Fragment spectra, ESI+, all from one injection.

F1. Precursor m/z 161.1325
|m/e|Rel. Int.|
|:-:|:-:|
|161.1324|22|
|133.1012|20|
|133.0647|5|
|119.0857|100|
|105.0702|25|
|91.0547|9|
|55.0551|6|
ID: Composition C12H17+; not identified further. Collision energy 27.5.
Assigned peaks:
m/z 161.1324 C12H17+ (precursor)
m/z 133.1012 C10H13+ loss of C2H4
m/z 119.0857 C9H11+ loss of C3H6
m/z 105.0702 C8H9+ loss of C4H8
m/z 91.0547 C7H7+ loss of C5H10
m/z 55.0551 C4H7+

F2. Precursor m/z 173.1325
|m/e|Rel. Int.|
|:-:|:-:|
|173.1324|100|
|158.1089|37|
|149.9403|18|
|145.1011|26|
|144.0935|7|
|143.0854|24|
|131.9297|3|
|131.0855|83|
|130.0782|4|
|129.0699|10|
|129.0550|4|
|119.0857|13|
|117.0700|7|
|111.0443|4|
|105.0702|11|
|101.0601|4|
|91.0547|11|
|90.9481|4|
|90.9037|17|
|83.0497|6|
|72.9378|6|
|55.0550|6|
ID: Composition C13H17+; not identified further. Collision energy 27.5.
Assigned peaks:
m/z 173.1324 C13H17+ (precursor)
m/z 158.1089 C12H14+•
m/z 145.1011 C11H13+ loss of C2H4
m/z 143.0854 C11H11+ loss of C2H6
m/z 131.0855 C10H11+ loss of C3H6
m/z 129.0699 C10H9+ loss of C3H8
m/z 119.0857 C9H11+ loss of C4H6
m/z 117.0700 C9H9+ loss of C4H8
m/z 105.0702 C8H9+ loss of C5H8
m/z 91.0547 C7H7+ loss of C6H10
m/z 55.0550 C4H7+

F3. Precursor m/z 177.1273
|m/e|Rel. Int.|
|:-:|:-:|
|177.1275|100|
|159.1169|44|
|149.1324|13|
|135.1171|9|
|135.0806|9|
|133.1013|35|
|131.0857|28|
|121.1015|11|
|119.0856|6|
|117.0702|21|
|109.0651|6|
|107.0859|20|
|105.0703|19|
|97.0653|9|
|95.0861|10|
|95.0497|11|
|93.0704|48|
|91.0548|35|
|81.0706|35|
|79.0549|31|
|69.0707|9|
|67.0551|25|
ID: Composition C12H17O+; not identified further. Collision energy 27.5.
Assigned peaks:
m/z 177.1275 C12H17O+ (precursor)
m/z 159.1169 C12H15+ loss of H2O
m/z 149.1324 C11H17+ loss of CO
m/z 135.1171 C10H15+ loss of C2H2O
m/z 135.0806 C9H11O+ loss of C3H6
m/z 133.1013 C10H13+ loss of C2H4O
m/z 131.0857 C10H11+ loss of C2H6O
m/z 121.1015 C9H13+ loss of C3H4O
m/z 119.0856 C9H11+ loss of C3H6O
m/z 117.0702 C9H9+ loss of C3H8O
m/z 109.0651 C7H9O+ loss of C5H8
m/z 107.0859 C8H11+ loss of C4H6O
m/z 105.0703 C8H9+ loss of C4H8O
m/z 97.0653 C6H9O+ loss of C6H8
m/z 95.0861 C7H11+ loss of C5H6O
m/z 95.0497 C6H7O+ loss of C6H10
m/z 93.0704 C7H9+ loss of C5H8O
m/z 91.0548 C7H7+ loss of C5H10O
m/z 81.0706 C6H9+ loss of C6H8O
m/z 79.0549 C6H7+ loss of C6H10O
m/z 69.0707 C5H9+
m/z 67.0551 C5H7+

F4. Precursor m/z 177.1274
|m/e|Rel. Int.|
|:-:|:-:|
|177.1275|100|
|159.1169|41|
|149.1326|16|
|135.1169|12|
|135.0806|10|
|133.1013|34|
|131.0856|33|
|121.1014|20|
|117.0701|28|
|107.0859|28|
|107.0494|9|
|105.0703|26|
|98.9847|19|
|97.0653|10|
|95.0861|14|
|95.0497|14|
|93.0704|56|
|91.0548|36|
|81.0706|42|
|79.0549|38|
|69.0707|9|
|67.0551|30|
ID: Composition C12H17O+; not identified further. Collision energy 27.5.
Assigned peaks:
m/z 177.1275 C12H17O+ (precursor)
m/z 159.1169 C12H15+ loss of H2O
m/z 149.1326 C11H17+ loss of CO
m/z 135.1169 C10H15+ loss of C2H2O
m/z 135.0806 C9H11O+ loss of C3H6
m/z 133.1013 C10H13+ loss of C2H4O
m/z 131.0856 C10H11+ loss of C2H6O
m/z 121.1014 C9H13+ loss of C3H4O
m/z 117.0701 C9H9+ loss of C3H8O
m/z 107.0859 C8H11+ loss of C4H6O
m/z 107.0494 C7H7O+ loss of C5H10
m/z 105.0703 C8H9+ loss of C4H8O
m/z 97.0653 C6H9O+ loss of C6H8
m/z 95.0861 C7H11+ loss of C5H6O
m/z 95.0497 C6H7O+ loss of C6H10
m/z 93.0704 C7H9+ loss of C5H8O
m/z 91.0548 C7H7+ loss of C5H10O
m/z 81.0706 C6H9+ loss of C6H8O
m/z 79.0549 C6H7+ loss of C6H10O
m/z 69.0707 C5H9+
m/z 67.0551 C5H7+

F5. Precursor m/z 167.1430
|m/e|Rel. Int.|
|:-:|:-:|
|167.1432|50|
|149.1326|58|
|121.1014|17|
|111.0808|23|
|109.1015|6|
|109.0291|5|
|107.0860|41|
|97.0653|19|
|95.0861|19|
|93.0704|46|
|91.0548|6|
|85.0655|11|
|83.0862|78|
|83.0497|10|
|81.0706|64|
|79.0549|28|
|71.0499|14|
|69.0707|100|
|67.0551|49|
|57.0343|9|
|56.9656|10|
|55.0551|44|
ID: Composition C11H19O+; not identified further. Collision energy 27.5.
Assigned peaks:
m/z 167.1432 C11H19O+ (precursor)
m/z 149.1326 C11H17+ loss of H2O
m/z 121.1014 C9H13+ loss of C2H6O
m/z 111.0808 C7H11O+ loss of C4H8
m/z 109.1015 C8H13+ loss of C3H6O
m/z 107.0860 C8H11+ loss of C3H8O
m/z 97.0653 C6H9O+ loss of C5H10
m/z 95.0861 C7H11+ loss of C4H8O
m/z 93.0704 C7H9+ loss of C4H10O
m/z 91.0548 C7H7+ loss of C4H12O
m/z 85.0655 C5H9O+ loss of C6H10
m/z 83.0862 C6H11+ loss of C5H8O
m/z 83.0497 C5H7O+ loss of C6H12
m/z 81.0706 C6H9+ loss of C5H10O
m/z 79.0549 C6H7+ loss of C5H12O
m/z 71.0499 C4H7O+ loss of C7H12
m/z 69.0707 C5H9+ loss of C6H10O
m/z 67.0551 C5H7+
m/z 57.0343 C3H5O+
m/z 55.0551 C4H7+

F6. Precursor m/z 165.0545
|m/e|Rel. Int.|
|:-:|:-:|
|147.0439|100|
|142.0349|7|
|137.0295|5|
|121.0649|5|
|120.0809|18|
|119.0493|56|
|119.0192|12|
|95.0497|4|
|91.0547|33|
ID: Level 3: C9H8O3 | [M+H]+ | p-coumaric acid or isomer | O=C(O)C=Cc1ccc(O)cc1 The isomer 3-hydroxycinnamic acid (O=C(O)C=Cc1cccc(O)c1) fits about as well. Collision energy 27.5.
Assigned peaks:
m/z 147.0439 C9H7O2+ loss of H2O
m/z 119.0493 C8H7O+ loss of CH2O2
m/z 95.0497 C6H7O+ loss of C3H2O2
m/z 91.0547 C7H7+ loss of C2H2O3

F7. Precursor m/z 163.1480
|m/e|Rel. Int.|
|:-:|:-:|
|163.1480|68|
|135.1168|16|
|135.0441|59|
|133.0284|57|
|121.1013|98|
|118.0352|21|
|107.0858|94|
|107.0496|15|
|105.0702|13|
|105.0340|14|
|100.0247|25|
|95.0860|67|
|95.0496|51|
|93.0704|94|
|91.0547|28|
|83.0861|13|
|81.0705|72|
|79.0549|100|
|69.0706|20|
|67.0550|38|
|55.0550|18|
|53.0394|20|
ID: Composition C12H19+; not identified further. Collision energy 27.5.
Assigned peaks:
m/z 163.1480 C12H19+ (precursor)
m/z 135.1168 C10H15+ loss of C2H4
m/z 121.1013 C9H13+ loss of C3H6
m/z 107.0858 C8H11+ loss of C4H8
m/z 105.0702 C8H9+ loss of C4H10
m/z 95.0860 C7H11+ loss of C5H8
m/z 93.0704 C7H9+ loss of C5H10
m/z 91.0547 C7H7+ loss of C5H12
m/z 83.0861 C6H11+ loss of C6H8
m/z 81.0705 C6H9+ loss of C6H10
m/z 79.0549 C6H7+ loss of C6H12
m/z 69.0706 C5H9+ loss of C7H10
m/z 67.0550 C5H7+ loss of C7H12
m/z 55.0550 C4H7+
m/z 53.0394 C4H5+

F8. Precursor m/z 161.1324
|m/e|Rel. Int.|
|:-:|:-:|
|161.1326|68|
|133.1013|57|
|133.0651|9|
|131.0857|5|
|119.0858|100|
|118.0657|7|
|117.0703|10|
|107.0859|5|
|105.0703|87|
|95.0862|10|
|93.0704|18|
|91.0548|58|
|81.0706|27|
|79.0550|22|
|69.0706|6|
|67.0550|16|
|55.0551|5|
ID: Composition C12H17+; not identified further. Collision energy 27.5.
Assigned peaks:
m/z 161.1326 C12H17+ (precursor)
m/z 133.1013 C10H13+ loss of C2H4
m/z 131.0857 C10H11+ loss of C2H6
m/z 119.0858 C9H11+ loss of C3H6
m/z 117.0703 C9H9+ loss of C3H8
m/z 107.0859 C8H11+ loss of C4H6
m/z 105.0703 C8H9+ loss of C4H8
m/z 95.0862 C7H11+ loss of C5H6
m/z 93.0704 C7H9+ loss of C5H8
m/z 91.0548 C7H7+ loss of C5H10
m/z 81.0706 C6H9+ loss of C6H8
m/z 79.0550 C6H7+ loss of C6H10
m/z 69.0706 C5H9+ loss of C7H8
m/z 67.0550 C5H7+ loss of C7H10
m/z 55.0551 C4H7+

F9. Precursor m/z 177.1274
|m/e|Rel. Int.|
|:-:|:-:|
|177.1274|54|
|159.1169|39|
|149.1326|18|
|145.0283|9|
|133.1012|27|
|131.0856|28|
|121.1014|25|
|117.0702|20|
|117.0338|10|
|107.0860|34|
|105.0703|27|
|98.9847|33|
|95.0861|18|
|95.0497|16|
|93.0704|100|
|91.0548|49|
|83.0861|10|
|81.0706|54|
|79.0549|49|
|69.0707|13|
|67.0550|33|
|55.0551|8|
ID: Composition C12H17O+; not identified further. Collision energy 27.5.
Assigned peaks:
m/z 177.1274 C12H17O+ (precursor)
m/z 159.1169 C12H15+ loss of H2O
m/z 149.1326 C11H17+ loss of CO
m/z 133.1012 C10H13+ loss of C2H4O
m/z 131.0856 C10H11+ loss of C2H6O
m/z 121.1014 C9H13+ loss of C3H4O
m/z 117.0702 C9H9+ loss of C3H8O
m/z 107.0860 C8H11+ loss of C4H6O
m/z 105.0703 C8H9+ loss of C4H8O
m/z 95.0861 C7H11+ loss of C5H6O
m/z 95.0497 C6H7O+ loss of C6H10
m/z 93.0704 C7H9+ loss of C5H8O
m/z 91.0548 C7H7+ loss of C5H10O
m/z 83.0861 C6H11+ loss of C6H6O
m/z 81.0706 C6H9+ loss of C6H8O
m/z 79.0549 C6H7+ loss of C6H10O
m/z 69.0707 C5H9+
m/z 67.0550 C5H7+
m/z 55.0551 C4H7+

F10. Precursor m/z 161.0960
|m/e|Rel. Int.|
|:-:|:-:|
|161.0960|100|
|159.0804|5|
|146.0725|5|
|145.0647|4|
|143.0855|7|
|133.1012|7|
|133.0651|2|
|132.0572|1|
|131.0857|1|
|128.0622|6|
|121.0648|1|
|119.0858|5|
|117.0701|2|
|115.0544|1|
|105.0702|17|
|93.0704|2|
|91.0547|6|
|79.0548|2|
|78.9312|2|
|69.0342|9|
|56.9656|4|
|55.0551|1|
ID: Composition C11H13O+; not identified further. Collision energy 27.5.
Assigned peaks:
m/z 161.0960 C11H13O+ (precursor)
m/z 146.0725 C10H10O+•
m/z 145.0647 C10H9O+ loss of CH4
m/z 143.0855 C11H11+ loss of H2O
m/z 133.1012 C10H13+ loss of CO
m/z 133.0651 C9H9O+ loss of C2H4
m/z 131.0857 C10H11+ loss of CH2O
m/z 128.0622 C10H8+•
m/z 121.0648 C8H9O+ loss of C3H4
m/z 119.0858 C9H11+ loss of C2H2O
m/z 117.0701 C9H9+ loss of C2H4O
m/z 115.0544 C9H7+ loss of C2H6O
m/z 105.0702 C8H9+ loss of C3H4O
m/z 93.0704 C7H9+ loss of C4H4O
m/z 91.0547 C7H7+ loss of C4H6O
m/z 79.0548 C6H7+ loss of C5H6O
m/z 69.0342 C4H5O+ loss of C7H8
m/z 55.0551 C4H7+

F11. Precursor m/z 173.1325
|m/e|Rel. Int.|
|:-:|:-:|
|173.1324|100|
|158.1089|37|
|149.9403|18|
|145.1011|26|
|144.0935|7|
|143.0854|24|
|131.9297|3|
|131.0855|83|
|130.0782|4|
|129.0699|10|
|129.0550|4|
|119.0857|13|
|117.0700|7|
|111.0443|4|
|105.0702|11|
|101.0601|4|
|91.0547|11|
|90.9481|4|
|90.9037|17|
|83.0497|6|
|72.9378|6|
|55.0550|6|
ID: Composition C13H17+; not identified further. Collision energy 27.5.
Assigned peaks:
m/z 173.1324 C13H17+ (precursor)
m/z 158.1089 C12H14+•
m/z 145.1011 C11H13+ loss of C2H4
m/z 143.0854 C11H11+ loss of C2H6
m/z 131.0855 C10H11+ loss of C3H6
m/z 129.0699 C10H9+ loss of C3H8
m/z 119.0857 C9H11+ loss of C4H6
m/z 117.0700 C9H9+ loss of C4H8
m/z 105.0702 C8H9+ loss of C5H8
m/z 91.0547 C7H7+ loss of C6H10
m/z 55.0550 C4H7+

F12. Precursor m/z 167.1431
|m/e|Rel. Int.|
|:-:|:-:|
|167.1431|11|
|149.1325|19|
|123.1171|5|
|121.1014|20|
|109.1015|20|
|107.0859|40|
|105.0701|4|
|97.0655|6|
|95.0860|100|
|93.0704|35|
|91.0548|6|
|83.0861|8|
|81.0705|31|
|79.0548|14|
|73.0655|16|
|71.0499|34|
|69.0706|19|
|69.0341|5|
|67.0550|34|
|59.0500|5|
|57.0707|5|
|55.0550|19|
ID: Composition C11H19O+; not identified further. Collision energy 27.5.
Assigned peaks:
m/z 167.1431 C11H19O+ (precursor)
m/z 149.1325 C11H17+ loss of H2O
m/z 123.1171 C9H15+ loss of C2H4O
m/z 121.1014 C9H13+ loss of C2H6O
m/z 109.1015 C8H13+ loss of C3H6O
m/z 107.0859 C8H11+ loss of C3H8O
m/z 105.0701 C8H9+ loss of C3H10O
m/z 97.0655 C6H9O+ loss of C5H10
m/z 95.0860 C7H11+ loss of C4H8O
m/z 93.0704 C7H9+ loss of C4H10O
m/z 91.0548 C7H7+ loss of C4H12O
m/z 83.0861 C6H11+ loss of C5H8O
m/z 81.0705 C6H9+ loss of C5H10O
m/z 79.0548 C6H7+ loss of C5H12O
m/z 73.0655 C4H9O+ loss of C7H10
m/z 71.0499 C4H7O+ loss of C7H12
m/z 69.0706 C5H9+ loss of C6H10O
m/z 69.0341 C4H5O+ loss of C7H14
m/z 67.0550 C5H7+
m/z 59.0500 C3H7O+
m/z 57.0707 C4H9+
m/z 55.0550 C4H7+

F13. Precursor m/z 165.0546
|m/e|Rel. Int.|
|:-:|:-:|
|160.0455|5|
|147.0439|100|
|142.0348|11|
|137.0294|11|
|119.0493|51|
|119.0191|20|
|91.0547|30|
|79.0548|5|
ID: [M+H]+ of C9H8O3. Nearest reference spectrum p-coumaric acid, O=C(O)C=Cc1ccc(O)cc1; the fit is partial, so an isomer is as likely. Alternative with the same formula: 3-hydroxycinnamic acid (O=C(O)C=Cc1cccc(O)c1). Collision energy 27.5.
Assigned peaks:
m/z 147.0439 C9H7O2+ loss of H2O
m/z 119.0493 C8H7O+ loss of CH2O2
m/z 91.0547 C7H7+ loss of C2H2O3

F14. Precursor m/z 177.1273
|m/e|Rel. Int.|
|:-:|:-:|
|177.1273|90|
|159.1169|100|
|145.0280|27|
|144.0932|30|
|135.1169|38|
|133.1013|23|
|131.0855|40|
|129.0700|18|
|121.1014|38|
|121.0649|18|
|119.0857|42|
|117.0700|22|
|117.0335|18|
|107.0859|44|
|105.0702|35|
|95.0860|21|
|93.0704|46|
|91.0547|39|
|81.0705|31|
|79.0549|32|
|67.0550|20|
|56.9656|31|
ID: Composition C12H17O+; not identified further. Collision energy 27.5.
Assigned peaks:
m/z 177.1273 C12H17O+ (precursor)
m/z 159.1169 C12H15+ loss of H2O
m/z 144.0932 C11H12+•
m/z 135.1169 C10H15+ loss of C2H2O
m/z 133.1013 C10H13+ loss of C2H4O
m/z 131.0855 C10H11+ loss of C2H6O
m/z 129.0700 C10H9+ loss of C2H8O
m/z 121.1014 C9H13+ loss of C3H4O
m/z 121.0649 C8H9O+ loss of C4H8
m/z 119.0857 C9H11+ loss of C3H6O
m/z 117.0700 C9H9+ loss of C3H8O
m/z 107.0859 C8H11+ loss of C4H6O
m/z 105.0702 C8H9+ loss of C4H8O
m/z 95.0860 C7H11+ loss of C5H6O
m/z 93.0704 C7H9+ loss of C5H8O
m/z 91.0547 C7H7+ loss of C5H10O
m/z 81.0705 C6H9+ loss of C6H8O
m/z 79.0549 C6H7+ loss of C6H10O
m/z 67.0550 C5H7+

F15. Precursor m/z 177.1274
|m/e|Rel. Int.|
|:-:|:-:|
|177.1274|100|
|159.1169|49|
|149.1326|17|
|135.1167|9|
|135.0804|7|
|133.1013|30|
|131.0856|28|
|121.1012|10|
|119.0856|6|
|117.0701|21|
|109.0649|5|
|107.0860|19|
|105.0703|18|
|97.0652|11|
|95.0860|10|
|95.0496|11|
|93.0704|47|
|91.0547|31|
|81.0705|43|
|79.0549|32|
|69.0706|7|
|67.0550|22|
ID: Composition C12H17O+; not identified further. Collision energy 27.5.
Assigned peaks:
m/z 177.1274 C12H17O+ (precursor)
m/z 159.1169 C12H15+ loss of H2O
m/z 149.1326 C11H17+ loss of CO
m/z 135.1167 C10H15+ loss of C2H2O
m/z 135.0804 C9H11O+ loss of C3H6
m/z 133.1013 C10H13+ loss of C2H4O
m/z 131.0856 C10H11+ loss of C2H6O
m/z 121.1012 C9H13+ loss of C3H4O
m/z 119.0856 C9H11+ loss of C3H6O
m/z 117.0701 C9H9+ loss of C3H8O
m/z 109.0649 C7H9O+ loss of C5H8
m/z 107.0860 C8H11+ loss of C4H6O
m/z 105.0703 C8H9+ loss of C4H8O
m/z 97.0652 C6H9O+ loss of C6H8
m/z 95.0860 C7H11+ loss of C5H6O
m/z 95.0496 C6H7O+ loss of C6H10
m/z 93.0704 C7H9+ loss of C5H8O
m/z 91.0547 C7H7+ loss of C5H10O
m/z 81.0705 C6H9+ loss of C6H8O
m/z 79.0549 C6H7+ loss of C6H10O
m/z 69.0706 C5H9+
m/z 67.0550 C5H7+

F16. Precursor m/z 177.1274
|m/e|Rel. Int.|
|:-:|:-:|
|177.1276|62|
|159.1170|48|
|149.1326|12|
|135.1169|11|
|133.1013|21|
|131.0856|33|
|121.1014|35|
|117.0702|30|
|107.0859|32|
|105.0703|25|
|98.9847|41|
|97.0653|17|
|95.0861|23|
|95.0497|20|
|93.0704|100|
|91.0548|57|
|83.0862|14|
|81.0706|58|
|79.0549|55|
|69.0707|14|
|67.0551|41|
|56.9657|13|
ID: Composition C12H17O+; not identified further. Collision energy 27.5.
Assigned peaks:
m/z 177.1276 C12H17O+ (precursor)
m/z 159.1170 C12H15+ loss of H2O
m/z 149.1326 C11H17+ loss of CO
m/z 135.1169 C10H15+ loss of C2H2O
m/z 133.1013 C10H13+ loss of C2H4O
m/z 131.0856 C10H11+ loss of C2H6O
m/z 121.1014 C9H13+ loss of C3H4O
m/z 117.0702 C9H9+ loss of C3H8O
m/z 107.0859 C8H11+ loss of C4H6O
m/z 105.0703 C8H9+ loss of C4H8O
m/z 97.0653 C6H9O+ loss of C6H8
m/z 95.0861 C7H11+ loss of C5H6O
m/z 95.0497 C6H7O+ loss of C6H10
m/z 93.0704 C7H9+ loss of C5H8O
m/z 91.0548 C7H7+ loss of C5H10O
m/z 83.0862 C6H11+ loss of C6H6O
m/z 81.0706 C6H9+ loss of C6H8O
m/z 79.0549 C6H7+ loss of C6H10O
m/z 69.0707 C5H9+
m/z 67.0551 C5H7+

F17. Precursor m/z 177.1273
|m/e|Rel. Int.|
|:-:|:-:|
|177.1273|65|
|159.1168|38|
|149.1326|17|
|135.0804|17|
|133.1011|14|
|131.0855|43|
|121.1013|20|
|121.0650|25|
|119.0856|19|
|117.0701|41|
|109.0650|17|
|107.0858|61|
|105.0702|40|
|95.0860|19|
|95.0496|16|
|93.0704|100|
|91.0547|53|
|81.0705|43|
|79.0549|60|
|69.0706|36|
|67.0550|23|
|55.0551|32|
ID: Composition C12H17O+; not identified further. Collision energy 27.5.
Assigned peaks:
m/z 177.1273 C12H17O+ (precursor)
m/z 159.1168 C12H15+ loss of H2O
m/z 149.1326 C11H17+ loss of CO
m/z 135.0804 C9H11O+ loss of C3H6
m/z 133.1011 C10H13+ loss of C2H4O
m/z 131.0855 C10H11+ loss of C2H6O
m/z 121.1013 C9H13+ loss of C3H4O
m/z 121.0650 C8H9O+ loss of C4H8
m/z 119.0856 C9H11+ loss of C3H6O
m/z 117.0701 C9H9+ loss of C3H8O
m/z 109.0650 C7H9O+ loss of C5H8
m/z 107.0858 C8H11+ loss of C4H6O
m/z 105.0702 C8H9+ loss of C4H8O
m/z 95.0860 C7H11+ loss of C5H6O
m/z 95.0496 C6H7O+ loss of C6H10
m/z 93.0704 C7H9+ loss of C5H8O
m/z 91.0547 C7H7+ loss of C5H10O
m/z 81.0705 C6H9+ loss of C6H8O
m/z 79.0549 C6H7+ loss of C6H10O
m/z 69.0706 C5H9+
m/z 67.0550 C5H7+
m/z 55.0551 C4H7+

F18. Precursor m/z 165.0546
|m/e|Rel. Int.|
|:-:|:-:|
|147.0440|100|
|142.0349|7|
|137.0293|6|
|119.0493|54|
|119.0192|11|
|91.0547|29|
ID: [M+H]+, C9H8O3, O=C(O)C=Cc1ccc(O)cc1, p-coumaric acid [level 2] The spectrum does not separate it from 3-hydroxycinnamic acid (O=C(O)C=Cc1cccc(O)c1). Collision energy 27.5.
Assigned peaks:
m/z 147.0440 C9H7O2+ loss of H2O
m/z 119.0493 C8H7O+ loss of CH2O2
m/z 91.0547 C7H7+ loss of C2H2O3

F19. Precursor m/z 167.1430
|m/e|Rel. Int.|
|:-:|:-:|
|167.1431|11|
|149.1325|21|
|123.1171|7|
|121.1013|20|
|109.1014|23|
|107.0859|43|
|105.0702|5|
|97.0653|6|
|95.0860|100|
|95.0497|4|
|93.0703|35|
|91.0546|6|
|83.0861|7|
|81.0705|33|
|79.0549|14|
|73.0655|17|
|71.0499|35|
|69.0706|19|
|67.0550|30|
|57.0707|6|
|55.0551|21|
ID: Composition C11H19O+; not identified further. Collision energy 27.5.
Assigned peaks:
m/z 167.1431 C11H19O+ (precursor)
m/z 149.1325 C11H17+ loss of H2O
m/z 123.1171 C9H15+ loss of C2H4O
m/z 121.1013 C9H13+ loss of C2H6O
m/z 109.1014 C8H13+ loss of C3H6O
m/z 107.0859 C8H11+ loss of C3H8O
m/z 105.0702 C8H9+ loss of C3H10O
m/z 97.0653 C6H9O+ loss of C5H10
m/z 95.0860 C7H11+ loss of C4H8O
m/z 95.0497 C6H7O+ loss of C5H12
m/z 93.0703 C7H9+ loss of C4H10O
m/z 91.0546 C7H7+ loss of C4H12O
m/z 83.0861 C6H11+ loss of C5H8O
m/z 81.0705 C6H9+ loss of C5H10O
m/z 79.0549 C6H7+ loss of C5H12O
m/z 73.0655 C4H9O+ loss of C7H10
m/z 71.0499 C4H7O+ loss of C7H12
m/z 69.0706 C5H9+ loss of C6H10O
m/z 67.0550 C5H7+
m/z 57.0707 C4H9+
m/z 55.0551 C4H7+

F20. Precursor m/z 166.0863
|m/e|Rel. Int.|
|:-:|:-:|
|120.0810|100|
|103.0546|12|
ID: [M+H]+, C9H11NO2, NC(Cc1ccccc1)C(=O)O, Phenylalanine [level 2]. Collision energy 27.5.
Assigned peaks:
m/z 120.0810 C8H10N+ loss of CH2O2
m/z 103.0546 C8H7+ loss of CH5NO2

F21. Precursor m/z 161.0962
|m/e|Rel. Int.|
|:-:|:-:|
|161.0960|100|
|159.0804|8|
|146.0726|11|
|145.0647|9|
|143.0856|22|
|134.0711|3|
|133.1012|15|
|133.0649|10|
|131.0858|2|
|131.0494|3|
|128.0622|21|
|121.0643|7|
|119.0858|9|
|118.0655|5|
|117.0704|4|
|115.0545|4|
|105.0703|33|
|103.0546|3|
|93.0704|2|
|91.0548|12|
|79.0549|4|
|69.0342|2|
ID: Composition C11H13O+; not identified further. Collision energy 27.5.
Assigned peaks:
m/z 161.0960 C11H13O+ (precursor)
m/z 146.0726 C10H10O+•
m/z 145.0647 C10H9O+ loss of CH4
m/z 143.0856 C11H11+ loss of H2O
m/z 133.1012 C10H13+ loss of CO
m/z 133.0649 C9H9O+ loss of C2H4
m/z 131.0858 C10H11+ loss of CH2O
m/z 131.0494 C9H7O+ loss of C2H6
m/z 128.0622 C10H8+•
m/z 121.0643 C8H9O+ loss of C3H4
m/z 119.0858 C9H11+ loss of C2H2O
m/z 117.0704 C9H9+ loss of C2H4O
m/z 115.0545 C9H7+ loss of C2H6O
m/z 105.0703 C8H9+ loss of C3H4O
m/z 103.0546 C8H7+ loss of C3H6O
m/z 93.0704 C7H9+ loss of C4H4O
m/z 91.0548 C7H7+ loss of C4H6O
m/z 79.0549 C6H7+ loss of C5H6O
m/z 69.0342 C4H5O+ loss of C7H8

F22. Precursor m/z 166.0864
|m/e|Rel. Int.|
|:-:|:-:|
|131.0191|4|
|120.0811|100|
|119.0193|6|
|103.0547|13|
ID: Best structure, with high confidence: Phenylalanine, NC(Cc1ccccc1)C(=O)O (C9H11NO2, [M+H]+). Likely class: Carboxylic acids and derivatives. Collision energy 27.5.
Assigned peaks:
m/z 120.0811 C8H10N+ phenylalanine immonium
m/z 103.0547 C8H7+ loss of CH5NO2
Possible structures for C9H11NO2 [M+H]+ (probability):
Phenylalanine, NC(Cc1ccccc1)C(=O)O, p=91%
none of these, p=9%

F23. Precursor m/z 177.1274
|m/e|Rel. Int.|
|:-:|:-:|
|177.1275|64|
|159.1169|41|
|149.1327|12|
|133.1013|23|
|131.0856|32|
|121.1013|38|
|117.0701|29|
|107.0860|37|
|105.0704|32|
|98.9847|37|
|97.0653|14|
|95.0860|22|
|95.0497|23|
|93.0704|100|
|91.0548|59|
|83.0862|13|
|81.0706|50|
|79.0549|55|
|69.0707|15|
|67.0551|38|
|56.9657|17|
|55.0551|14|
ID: Composition C12H17O+; not identified further. Collision energy 27.5.
Assigned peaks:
m/z 177.1275 C12H17O+ (precursor)
m/z 159.1169 C12H15+ loss of H2O
m/z 149.1327 C11H17+ loss of CO
m/z 133.1013 C10H13+ loss of C2H4O
m/z 131.0856 C10H11+ loss of C2H6O
m/z 121.1013 C9H13+ loss of C3H4O
m/z 117.0701 C9H9+ loss of C3H8O
m/z 107.0860 C8H11+ loss of C4H6O
m/z 105.0704 C8H9+ loss of C4H8O
m/z 97.0653 C6H9O+ loss of C6H8
m/z 95.0860 C7H11+ loss of C5H6O
m/z 95.0497 C6H7O+ loss of C6H10
m/z 93.0704 C7H9+ loss of C5H8O
m/z 91.0548 C7H7+ loss of C5H10O
m/z 83.0862 C6H11+ loss of C6H6O
m/z 81.0706 C6H9+ loss of C6H8O
m/z 79.0549 C6H7+ loss of C6H10O
m/z 69.0707 C5H9+
m/z 67.0551 C5H7+
m/z 55.0551 C4H7+

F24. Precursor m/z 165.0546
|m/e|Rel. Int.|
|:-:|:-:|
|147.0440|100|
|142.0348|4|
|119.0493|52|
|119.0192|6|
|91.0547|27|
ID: Putatively p-coumaric acid (C9H8O3, [M+H]+): O=C(O)C=Cc1ccc(O)cc1 Could also be 3-hydroxycinnamic acid (O=C(O)C=Cc1cccc(O)c1). Collision energy 27.5.
Assigned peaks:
m/z 147.0440 C9H7O2+ loss of H2O
m/z 119.0493 C8H7O+ loss of CH2O2
m/z 91.0547 C7H7+ loss of C2H2O3

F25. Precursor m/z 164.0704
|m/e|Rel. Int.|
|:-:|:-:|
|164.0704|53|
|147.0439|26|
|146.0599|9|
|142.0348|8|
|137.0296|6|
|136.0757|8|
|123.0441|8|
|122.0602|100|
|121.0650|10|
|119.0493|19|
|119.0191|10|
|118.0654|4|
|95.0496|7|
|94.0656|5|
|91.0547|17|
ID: Composition C9H10NO2+; not identified further. Collision energy 27.5.
Assigned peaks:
m/z 164.0704 C9H10NO2+ (precursor)
m/z 147.0439 C9H7O2+ loss of NH3
m/z 146.0599 C9H8NO+ loss of H2O
m/z 136.0757 C8H10NO+ loss of CO
m/z 123.0441 C7H7O2+ loss of C2H3N
m/z 122.0602 C7H8NO+ loss of C2H2O
m/z 121.0650 C8H9O+ loss of HNCO
m/z 119.0493 C8H7O+ loss of CH3NO
m/z 118.0654 C8H8N+ loss of CH2O2
m/z 95.0496 C6H7O+ loss of C3H3NO
m/z 94.0656 C6H8N+ loss of C3H2O2
m/z 91.0547 C7H7+ loss of C2H3NO2
Possible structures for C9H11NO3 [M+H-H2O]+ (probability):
3-Amino-3-(4-hydroxyphenyl)propionic acid, NC(CC(=O)O)c1ccc(O)cc1, p=22%
none of these, p=78%

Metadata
Species named by the depositors: Cucurbita moschata
MS platform: Q Exactive
Dataset: Reference metabolome of Cucurbita moschata, several tissues, redundant spectra removed
